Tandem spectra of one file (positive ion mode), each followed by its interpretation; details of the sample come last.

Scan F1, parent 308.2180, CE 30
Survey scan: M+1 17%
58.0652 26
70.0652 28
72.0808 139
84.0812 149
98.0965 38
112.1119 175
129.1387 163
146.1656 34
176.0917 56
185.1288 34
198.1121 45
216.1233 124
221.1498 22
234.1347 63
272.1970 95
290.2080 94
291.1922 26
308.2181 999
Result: C13H30N3O5+; most likely C13H29N3O5 as [M+H]+. No structure assigned. Class: Organooxygen compounds. Elutes at 0.8 min.
Assigned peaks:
  58.0652: C3H8N+
  70.0652: C4H8N+
  72.0808: C4H10N+
  84.0812: C5H10N+
  98.0965: C6H12N+
  112.1119: C7H14N+
  129.1387: C7H17N2+
  146.1656: C7H20N3+
  176.0917: C7H14NO4+
  198.1121: C10H16NO3+
  216.1233: C10H18NO4+ (C3H12N2O lost)
  221.1498: C9H21N2O4+ (C4H9NO lost)
  234.1347: C10H20NO5+ (C3H10N2 lost)
  272.1970: C13H26N3O3+ (2 H2O lost)
  290.2080: C13H28N3O4+ (H2O lost)
  291.1922: C13H27N2O5+ (NH3 lost)
  308.2181: C13H30N3O5+ precursor

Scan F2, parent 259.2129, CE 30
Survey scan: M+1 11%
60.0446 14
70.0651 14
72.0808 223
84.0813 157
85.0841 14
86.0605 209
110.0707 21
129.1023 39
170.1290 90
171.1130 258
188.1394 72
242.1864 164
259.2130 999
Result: C12H27N4O2+; most likely C12H26N4O2 as [M+H]+. No structure assigned. Elutes at 0.8 min.
Candidates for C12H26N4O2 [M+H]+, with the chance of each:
  NCCCCNCCCNC(=O)C1CC(O)CN1 (in silico) (15%)
  none of these (85%)
Assigned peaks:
  60.0446: C2H6NO+
  70.0651: C4H8N+
  72.0808: C4H10N+
  84.0813: C5H10N+
  86.0605: C4H8NO+
  110.0707: C5H8N3+
  129.1023: C6H13N2O+
  170.1290: C8H16N3O+ (C4H11NO lost)
  171.1130: C8H15N2O2+ (C4H12N2 lost)
  188.1394: C8H18N3O2+ (C4H9N lost)
  242.1864: C12H24N3O2+ (NH3 lost)
  259.2130: C12H27N4O2+ precursor

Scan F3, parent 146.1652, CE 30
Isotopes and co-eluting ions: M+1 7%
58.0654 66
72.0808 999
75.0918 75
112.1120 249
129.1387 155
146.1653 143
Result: Level 2: spermidine | C7H19N3 | [M+H]+ | NCCCCNCCCN. Elutes at 0.9 min.
Assigned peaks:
  58.0654: C3H8N+ (C4H12N2 lost)
  72.0808: C4H10N+ (C3H10N2 lost)
  75.0918: C3H11N2+ (C4H9N lost)
  129.1387: C7H17N2+ (NH3 lost)
  146.1653: C7H20N3+ precursor

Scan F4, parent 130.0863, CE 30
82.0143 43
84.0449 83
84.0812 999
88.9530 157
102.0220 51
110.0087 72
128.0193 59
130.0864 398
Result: The ion is C6H12NO2+. May be an in-source fragment. Elutes at 0.9 min.
Assigned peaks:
  84.0449: C4H6NO+ (C2H6O lost)
  84.0812: C5H10N+ (CH2O2 lost)
  130.0864: C6H12NO2+ precursor

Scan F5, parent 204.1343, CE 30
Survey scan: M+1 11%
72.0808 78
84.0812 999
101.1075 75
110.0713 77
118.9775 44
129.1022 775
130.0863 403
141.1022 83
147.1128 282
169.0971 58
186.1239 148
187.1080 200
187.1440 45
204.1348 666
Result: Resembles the [M+H]+ spectrum of N2-Formyl Lysine (NCCCCC(NC=O)C(=O)O, m/z 175.1077); the precursor differs by +CH3N. So [M+H]+ of C8H17N3O3. The formula is firmer than the structure. Elutes at 0.9 min.
Assigned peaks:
  84.0812: C5H10N+
  101.1075: C5H13N2+
  129.1022: C6H13N2O+ (C2H5NO2 lost)
  130.0863: C6H12NO2+ (C2H6N2O lost)
  141.1022: C7H13N2O+ (CH5NO2 lost)
  147.1128: C6H15N2O2+ (C2H3NO lost)
  169.0971: C8H13N2O2+ (H2O + NH3 lost)
  186.1239: C8H16N3O2+ (H2O lost)
  187.1080: C8H15N2O3+ (NH3 lost)
  204.1348: C8H18N3O3+ precursor

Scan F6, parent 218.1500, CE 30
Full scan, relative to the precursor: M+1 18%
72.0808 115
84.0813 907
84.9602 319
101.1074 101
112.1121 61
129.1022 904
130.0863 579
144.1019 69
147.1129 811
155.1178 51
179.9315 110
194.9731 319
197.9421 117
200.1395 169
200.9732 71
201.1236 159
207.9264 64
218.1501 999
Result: The ion is C9H20N3O3+. Class: Carboxylic acids and derivatives. Elutes at 0.9 min.
Assigned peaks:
  72.0808: C4H10N+
  84.0813: C5H10N+
  101.1074: C5H13N2+
  112.1121: C7H14N+
  129.1022: C6H13N2O+ (C3H7NO2 lost)
  130.0863: C6H12NO2+ (C3H8N2O lost)
  144.1019: C7H14NO2+ (C2H6N2O lost)
  147.1129: C6H15N2O2+ (C3H5NO lost)
  155.1178: C8H15N2O+ (CH5NO2 lost)
  200.1395: C9H18N3O2+ (H2O lost)
  201.1236: C9H17N2O3+ (NH3 lost)
  218.1501: C9H20N3O3+ precursor

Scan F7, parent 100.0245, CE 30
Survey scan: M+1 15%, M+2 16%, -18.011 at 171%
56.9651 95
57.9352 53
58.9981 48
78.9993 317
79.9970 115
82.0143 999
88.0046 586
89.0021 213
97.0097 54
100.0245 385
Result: Unassigned. Elutes at 0.9 min.

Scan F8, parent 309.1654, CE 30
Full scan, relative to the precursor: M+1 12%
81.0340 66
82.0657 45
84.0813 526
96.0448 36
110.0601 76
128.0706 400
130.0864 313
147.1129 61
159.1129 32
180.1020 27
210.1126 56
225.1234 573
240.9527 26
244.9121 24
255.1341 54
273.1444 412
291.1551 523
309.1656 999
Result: Level 2: fructosyl-lysine | C12H24N2O7 | [M+H]+ | NC(CCCCNCC(=O)C(O)C(O)C(O)CO)C(=O)O. Belongs to Organic acids and derivatives > Carboxylic acids and derivatives. Elutes at 0.9 min.
Assigned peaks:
  81.0340: C5H5O+
  82.0657: C5H8N+
  84.0813: C5H10N+
  96.0448: C5H6NO+
  110.0601: C6H8NO+
  128.0706: C6H10NO2+
  130.0864: C6H12NO2+
  147.1129: C6H15N2O2+
  159.1129: C7H15N2O2+
  180.1020: C10H14NO2+
  225.1234: C11H17N2O3+ (CH8O4 lost)
  255.1341: C12H19N2O4+ (3 H2O lost)
  273.1444: C12H21N2O5+ (2 H2O lost)
  291.1551: C12H23N2O6+ (H2O lost)
  309.1656: C12H25N2O7+ precursor

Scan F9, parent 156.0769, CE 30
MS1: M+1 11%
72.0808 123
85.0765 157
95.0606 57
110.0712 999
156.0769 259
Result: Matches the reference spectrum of histidine. Formula C6H9N3O2, ion [M+H]+, structure NC(Cc1cnc[nH]1)C(=O)O. Elutes at 0.9 min.
Assigned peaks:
  95.0606: C5H7N2+ (CH3NO2 lost)
  110.0712: C5H8N3+ histidine immonium
  156.0769: C6H10N3O2+ precursor

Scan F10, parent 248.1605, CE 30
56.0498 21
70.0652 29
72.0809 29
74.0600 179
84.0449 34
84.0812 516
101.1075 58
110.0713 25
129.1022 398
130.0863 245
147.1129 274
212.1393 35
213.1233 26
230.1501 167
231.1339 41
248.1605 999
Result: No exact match. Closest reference: Alpha-Aspartyl-lysine, NCCCCC(NC(=O)C(N)CC(=O)O)C(=O)O ([M+H]+ 262.1397), shifted by -13.9793 (+H2 -O). That gives C10H21N3O4 ([M+H]+). Treat the relationship as a lead only. Elutes at 1.0 min.
Assigned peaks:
  74.0600: C3H8NO+
  84.0812: C5H10N+
  101.1075: C5H13N2+
  129.1022: C6H13N2O+
  130.0863: C6H12NO2+
  147.1129: C6H15N2O2+
  212.1393: C10H18N3O2+ (2 H2O lost)
  230.1501: C10H20N3O3+ (H2O lost)
  248.1605: C10H22N3O4+ precursor

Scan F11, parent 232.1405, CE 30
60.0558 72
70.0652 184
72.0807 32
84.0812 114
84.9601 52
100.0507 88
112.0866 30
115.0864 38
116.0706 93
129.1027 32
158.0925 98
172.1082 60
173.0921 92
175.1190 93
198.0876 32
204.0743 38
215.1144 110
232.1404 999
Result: C8H18N5O3+; most likely C8H17N5O3 as [M+H]+. No structure assigned. Class: Carboxylic acids and derivatives. Elutes at 1.0 min.
Candidates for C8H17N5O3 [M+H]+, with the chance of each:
  Gly-Arg, N=C(N)NCCCC(NC(=O)CN)C(=O)O (41%)
  Arginylglycine, N=C(N)NCCCC(N)C(=O)NCC(=O)O (3%)
  none of these (56%)
Assigned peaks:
  70.0652: C4H8N+
  72.0807: C4H10N+
  84.0812: C5H10N+
  100.0507: C3H6N3O+
  112.0866: C5H10N3+
  115.0864: C5H11N2O+
  116.0706: C5H10NO2+
  129.1027: C6H13N2O+
  158.0925: C6H12N3O2+ (C2H6N2O lost)
  172.1082: C7H14N3O2+ (CH4N2O lost)
  173.0921: C7H13N2O3+ (CH5N3 lost)
  175.1190: C6H15N4O2+ (C2H3NO lost)
  215.1144: C8H15N4O3+ (NH3 lost)
  232.1404: C8H18N5O3+ precursor

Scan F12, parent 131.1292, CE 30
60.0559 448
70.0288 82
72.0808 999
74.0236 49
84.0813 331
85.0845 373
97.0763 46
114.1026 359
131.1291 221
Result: Agmatine, N=C(N)NCCCCN; C5H14N4, [M+H]+. No standard was run. Class: Organonitrogen compounds. Elutes at 1.0 min.
Candidates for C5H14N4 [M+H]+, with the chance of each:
  Agmatine, N=C(N)NCCCCN (90%)
  none of these (10%)
Assigned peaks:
  72.0808: C4H10N+ (CH5N3 lost)
  114.1026: C5H12N3+ (NH3 lost)
  131.1291: C5H15N4+ precursor

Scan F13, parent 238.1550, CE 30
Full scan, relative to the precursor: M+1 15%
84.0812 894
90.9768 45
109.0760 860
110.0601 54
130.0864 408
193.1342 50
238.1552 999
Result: The ion is C12H20N3O2+. Class: Carboxylic acids and derivatives. Elutes at 1.0 min.
Assigned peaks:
  84.0812: C5H10N+
  109.0760: C6H9N2+
  110.0601: C6H8NO+
  130.0864: C6H12NO2+
  193.1342: C11H17N2O+ (CH3NO lost)
  238.1552: C12H20N3O2+ precursor

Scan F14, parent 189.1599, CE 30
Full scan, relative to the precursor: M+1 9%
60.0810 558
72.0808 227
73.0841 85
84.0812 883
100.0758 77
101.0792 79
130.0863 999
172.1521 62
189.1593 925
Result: The ion is C9H21N2O2+. Class: Carboxylic acids and derivatives. Elutes at 1.0 min.
Assigned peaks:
  60.0810: C3H10N+
  72.0808: C4H10N+
  84.0812: C5H10N+
  100.0758: C5H10NO+ (C4H11NO lost)
  130.0863: C6H12NO2+ (C3H9N lost)
  189.1593: C9H21N2O2+ precursor

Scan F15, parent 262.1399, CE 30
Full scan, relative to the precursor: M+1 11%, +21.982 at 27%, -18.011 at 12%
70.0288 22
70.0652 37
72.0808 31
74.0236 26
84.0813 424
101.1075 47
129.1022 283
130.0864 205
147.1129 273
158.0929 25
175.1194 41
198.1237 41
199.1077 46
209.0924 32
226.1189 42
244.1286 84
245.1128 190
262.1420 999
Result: C10H19N3O5, [M+H]+: Alpha-Aspartyl-lysine or an isomer (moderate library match). C(CCN)CC(NC(=O)C(N)CC(=O)O)C(=O)O. Belongs to Organic acids and derivatives > Carboxylic acids and derivatives. Elutes at 1.0 min.
Assigned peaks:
  84.0813: C5H10N+
  101.1075: C5H13N2+
  129.1022: C6H13N2O+
  130.0864: C6H12NO2+
  147.1129: C6H15N2O2+
  209.0924: C10H13N2O3+ (2 H2O + NH3 lost)
  226.1189: C10H16N3O3+ (2 H2O lost)
  244.1286: C10H18N3O4+ (H2O lost)
  262.1420: C10H20N3O5+ precursor

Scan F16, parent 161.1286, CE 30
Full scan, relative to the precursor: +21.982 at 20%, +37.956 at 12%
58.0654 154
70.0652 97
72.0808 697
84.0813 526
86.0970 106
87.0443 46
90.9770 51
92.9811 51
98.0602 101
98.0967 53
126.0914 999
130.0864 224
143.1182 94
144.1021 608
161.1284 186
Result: The ion is C7H17N2O2+. Elutes at 1.0 min.
Assigned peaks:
  58.0654: C3H8N+
  70.0652: C4H8N+ (C3H9NO2 lost)
  72.0808: C4H10N+ (C3H7NO2 lost)
  84.0813: C5H10N+ (C2H7NO2 lost)
  86.0970: C5H12N+ (C2H5NO2 lost)
  87.0443: C4H7O2+ (C3H10N2 lost)
  98.0602: C5H8NO+ (C2H9NO lost)
  98.0967: C6H12N+ (CH5NO2 lost)
  126.0914: C7H12NO+ (H2O + NH3 lost)
  130.0864: C6H12NO2+ (CH5N lost)
  143.1182: C7H15N2O+ (H2O lost)
  144.1021: C7H14NO2+ (NH3 lost)
  161.1284: C7H17N2O2+ precursor

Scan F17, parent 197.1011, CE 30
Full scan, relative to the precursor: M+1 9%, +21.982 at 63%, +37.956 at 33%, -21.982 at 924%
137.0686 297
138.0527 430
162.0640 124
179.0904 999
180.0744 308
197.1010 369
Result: Neutral formula C6H14N4O2 ([M+Na]+); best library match Arginine, SMILES N=C(N)NCCCC(N)C(=O)O. (Carboxylic acids and derivatives). Elutes at 1.0 min.
Assigned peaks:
  137.0686: C5H10N2NaO+ (CH4N2O lost)
  138.0527: C5H9NNaO2+ (CH5N3 lost)
  179.0904: C6H12N4NaO+ (H2O lost)
  180.0744: C6H11N3NaO2+ (NH3 lost)
  197.1010: C6H14N4NaO2+ precursor

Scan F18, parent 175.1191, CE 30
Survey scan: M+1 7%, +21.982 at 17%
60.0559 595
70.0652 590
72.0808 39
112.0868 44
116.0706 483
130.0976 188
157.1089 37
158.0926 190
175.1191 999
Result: Neutral formula C6H14N4O2 ([M+H]+); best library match Arginine, SMILES N=C(N)NCCCC(N)C(=O)O. Compound class: Carboxylic acids and derivatives. Elutes at 1.0 min.
Assigned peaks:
  70.0652: C4H8N+
  72.0808: C4H10N+
  112.0868: C5H10N3+ (CH5NO2 lost)
  116.0706: C5H10NO2+ (CH5N3 lost)
  130.0976: C5H12N3O+ (CH3NO lost)
  157.1089: C6H13N4O+ (H2O lost)
  158.0926: C6H12N3O2+ (NH3 lost)
  175.1191: C6H15N4O2+ precursor

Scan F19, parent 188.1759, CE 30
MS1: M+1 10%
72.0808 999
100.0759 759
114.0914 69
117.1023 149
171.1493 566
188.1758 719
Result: [M+H]+, C9H21N3O, CC(=O)NCCCNCCCCN, N1-Acetylspermidine [level 2]. Belongs to Carboximidic acids and derivatives. Elutes at 1.0 min.
Assigned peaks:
  72.0808: C4H10N+
  100.0759: C5H10NO+ (C4H12N2 lost)
  114.0914: C6H12NO+ (C3H10N2 lost)
  117.1023: C5H13N2O+ (C4H9N lost)
  171.1493: C9H19N2O+ (NH3 lost)
  188.1758: C9H22N3O+ precursor

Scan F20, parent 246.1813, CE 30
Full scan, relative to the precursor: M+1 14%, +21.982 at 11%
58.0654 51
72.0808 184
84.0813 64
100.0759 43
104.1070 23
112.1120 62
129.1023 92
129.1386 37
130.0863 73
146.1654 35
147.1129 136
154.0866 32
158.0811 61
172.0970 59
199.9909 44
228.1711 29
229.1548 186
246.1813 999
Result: C11H24N3O3+; most likely C11H23N3O3 as [M+H]+. No structure assigned. Elutes at 1.0 min.
Candidates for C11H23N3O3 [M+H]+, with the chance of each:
  N8-succinylspermidine, NCCCNCCCCNC(=O)CCC(=O)O (45%)
  none of these (55%)
Assigned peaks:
  58.0654: C3H8N+
  72.0808: C4H10N+
  84.0813: C5H10N+
  100.0759: C5H10NO+
  104.1070: C5H14NO+
  112.1120: C7H14N+
  129.1023: C6H13N2O+
  129.1386: C7H17N2+
  130.0863: C6H12NO2+
  146.1654: C7H20N3+
  147.1129: C6H15N2O2+ (C5H9NO lost)
  154.0866: C8H12NO2+ (C3H12N2O lost)
  158.0811: C7H12NO3+ (C4H12N2 lost)
  172.0970: C8H14NO3+ (C3H10N2 lost)
  228.1711: C11H22N3O2+ (H2O lost)
  229.1548: C11H21N2O3+ (NH3 lost)
  246.1813: C11H24N3O3+ precursor

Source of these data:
Acquired on: Thermo Q Exactive Orbitrap
Run type: pooled QC
Sample metadata: material: Feces; chromatography: Reversed phase; Thermo Hypersil GOLD aQ (100 x 2.1mm,1.9um)
Dataset: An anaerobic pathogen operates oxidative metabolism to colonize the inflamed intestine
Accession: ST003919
